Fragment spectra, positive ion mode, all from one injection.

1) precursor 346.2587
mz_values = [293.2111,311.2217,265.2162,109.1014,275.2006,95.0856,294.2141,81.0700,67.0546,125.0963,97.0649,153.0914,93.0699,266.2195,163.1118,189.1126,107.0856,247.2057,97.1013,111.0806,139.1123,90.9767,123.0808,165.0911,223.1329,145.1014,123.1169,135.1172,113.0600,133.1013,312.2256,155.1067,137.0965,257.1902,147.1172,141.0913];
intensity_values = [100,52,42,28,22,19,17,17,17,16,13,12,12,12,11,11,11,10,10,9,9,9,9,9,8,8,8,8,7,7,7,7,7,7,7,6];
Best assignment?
Ion C18H36NO5+, likely [M+NH4]+ of C18H32O5; structure open. Likely class: Fatty Acyls. It comes off at 4.5 min.
Peak assignments: 67.0546 C5H7+ | 81.0700 C6H9+ | 93.0699 C7H9+ | 95.0856 C7H11+ | 97.0649 C6H9O+ | 97.1013 C7H13+ | 107.0856 C8H11+ | 109.1014 C8H13+ | 111.0806 C7H11O+ | 113.0600 C6H9O2+ | 123.0808 C8H11O+ | 123.1169 C9H15+ | 125.0963 C8H13O+ | 133.1013 C10H13+ | 135.1172 C10H15+ | 137.0965 C9H13O+ | 139.1123 C9H15O+ | 141.0913 C8H13O2+ | 145.1014 C11H13+ | 147.1172 C11H15+ | 153.0914 C9H13O2+ | 155.1067 C9H15O2+ | 163.1118 C11H15O+ | 165.0911 C10H13O2+ | 189.1126 C9H17O4+ | 247.2057 C17H27O+ | 257.1902 C18H25O+ | 265.2162 C17H29O2+ | 275.2006 C18H27O2+ | 293.2111 C18H29O3+ | 311.2217 C18H31O4+

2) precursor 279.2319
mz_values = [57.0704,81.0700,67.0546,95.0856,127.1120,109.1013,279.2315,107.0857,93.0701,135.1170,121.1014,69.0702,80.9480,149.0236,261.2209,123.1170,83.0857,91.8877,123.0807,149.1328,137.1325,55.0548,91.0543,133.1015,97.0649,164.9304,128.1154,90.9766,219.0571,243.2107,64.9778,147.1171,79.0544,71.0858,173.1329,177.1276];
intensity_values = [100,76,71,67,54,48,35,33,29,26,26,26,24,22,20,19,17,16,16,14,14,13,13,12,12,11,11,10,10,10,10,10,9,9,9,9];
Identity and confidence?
Ion formula C18H31O2+; adduct and structure open. Likely class: Fatty Acyls. It comes off at 4.6 min.
Peak assignments: 55.0548 C4H7+ | 57.0704 C4H9+ | 67.0546 C5H7+ | 69.0702 C5H9+ | 71.0858 C5H11+ | 79.0544 C6H7+ | 81.0700 C6H9+ | 83.0857 C6H11+ | 91.0543 C7H7+ | 93.0701 C7H9+ | 95.0856 C7H11+ | 97.0649 C6H9O+ | 107.0857 C8H11+ | 109.1013 C8H13+ | 121.1014 C9H13+ | 123.0807 C8H11O+ | 123.1170 C9H15+ | 127.1120 C8H15O+ | 133.1015 C10H13+ | 135.1170 C10H15+ | 137.1325 C10H17+ | 147.1171 C11H15+ | 149.1328 C11H17+ | 177.1276 C12H17O+ | 243.2107 C18H27+ | 261.2209 C18H29O+ | 279.2315 C18H31O2+ precursor

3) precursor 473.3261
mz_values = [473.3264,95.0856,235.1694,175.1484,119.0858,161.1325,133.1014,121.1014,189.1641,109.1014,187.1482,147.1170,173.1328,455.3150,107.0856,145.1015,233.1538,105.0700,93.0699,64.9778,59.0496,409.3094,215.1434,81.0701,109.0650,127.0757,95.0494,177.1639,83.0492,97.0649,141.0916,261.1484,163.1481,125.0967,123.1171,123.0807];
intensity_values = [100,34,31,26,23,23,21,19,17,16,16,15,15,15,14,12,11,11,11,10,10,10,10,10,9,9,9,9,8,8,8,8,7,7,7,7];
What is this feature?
Ion formula C29H45O5+; adduct and structure open. It comes off at 4.6 min.
Peak assignments: 59.0496 C3H7O+ | 81.0701 C6H9+ | 83.0492 C5H7O+ | 93.0699 C7H9+ | 95.0494 C6H7O+ | 95.0856 C7H11+ | 97.0649 C6H9O+ | 105.0700 C8H9+ | 107.0856 C8H11+ | 109.0650 C7H9O+ | 109.1014 C8H13+ | 119.0858 C9H11+ | 121.1014 C9H13+ | 123.0807 C8H11O+ | 123.1171 C9H15+ | 125.0967 C8H13O+ | 127.0757 C7H11O2+ | 133.1014 C10H13+ | 141.0916 C8H13O2+ | 145.1015 C11H13+ | 147.1170 C11H15+ | 161.1325 C12H17+ | 163.1481 C12H19+ | 173.1328 C13H17+ | 175.1484 C13H19+ | 177.1639 C13H21+ | 187.1482 C14H19+ | 189.1641 C14H21+ | 215.1434 C15H19O+ | 233.1538 C15H21O2+ | 235.1694 C15H23O2+ | 261.1484 C16H21O3+ | 409.3094 C28H41O2+ | 455.3150 C29H43O4+ | 473.3264 C29H45O5+ precursor

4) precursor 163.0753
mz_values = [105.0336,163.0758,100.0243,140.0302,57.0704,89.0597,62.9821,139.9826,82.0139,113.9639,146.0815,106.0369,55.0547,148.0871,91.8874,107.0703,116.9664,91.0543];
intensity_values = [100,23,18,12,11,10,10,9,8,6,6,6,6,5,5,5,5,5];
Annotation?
Ion formula C10H11O2+; adduct and structure open. It comes off at 4.6 min.
Peak assignments: 55.0547 C4H7+ | 91.0543 C7H7+ | 105.0336 C7H5O+ | 163.0758 C10H11O2+ precursor

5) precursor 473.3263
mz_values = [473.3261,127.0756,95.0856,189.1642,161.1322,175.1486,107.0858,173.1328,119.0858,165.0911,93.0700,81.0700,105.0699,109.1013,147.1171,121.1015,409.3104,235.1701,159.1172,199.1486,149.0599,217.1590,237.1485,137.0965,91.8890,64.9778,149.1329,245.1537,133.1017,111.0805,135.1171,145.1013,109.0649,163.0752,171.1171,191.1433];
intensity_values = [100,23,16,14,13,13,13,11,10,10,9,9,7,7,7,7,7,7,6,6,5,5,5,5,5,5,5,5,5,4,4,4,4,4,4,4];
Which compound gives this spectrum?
Ion formula C29H45O5+; adduct and structure open. Likely class: Prenol lipids. It comes off at 4.8 min.
Peak assignments: 81.0700 C6H9+ | 93.0700 C7H9+ | 95.0856 C7H11+ | 105.0699 C8H9+ | 107.0858 C8H11+ | 109.0649 C7H9O+ | 109.1013 C8H13+ | 111.0805 C7H11O+ | 119.0858 C9H11+ | 121.1015 C9H13+ | 127.0756 C7H11O2+ | 133.1017 C10H13+ | 135.1171 C10H15+ | 137.0965 C9H13O+ | 145.1013 C11H13+ | 147.1171 C11H15+ | 149.0599 C9H9O2+ | 149.1329 C11H17+ | 159.1172 C12H15+ | 161.1322 C12H17+ | 163.0752 C10H11O2+ | 165.0911 C10H13O2+ | 171.1171 C13H15+ | 173.1328 C13H17+ | 175.1486 C13H19+ | 189.1642 C14H21+ | 191.1433 C13H19O+ | 199.1486 C15H19+ | 217.1590 C15H21O+ | 235.1701 C15H23O2+ | 237.1485 C14H21O3+ | 245.1537 C16H21O2+ | 409.3104 C28H41O2+ | 473.3261 C29H45O5+ precursor
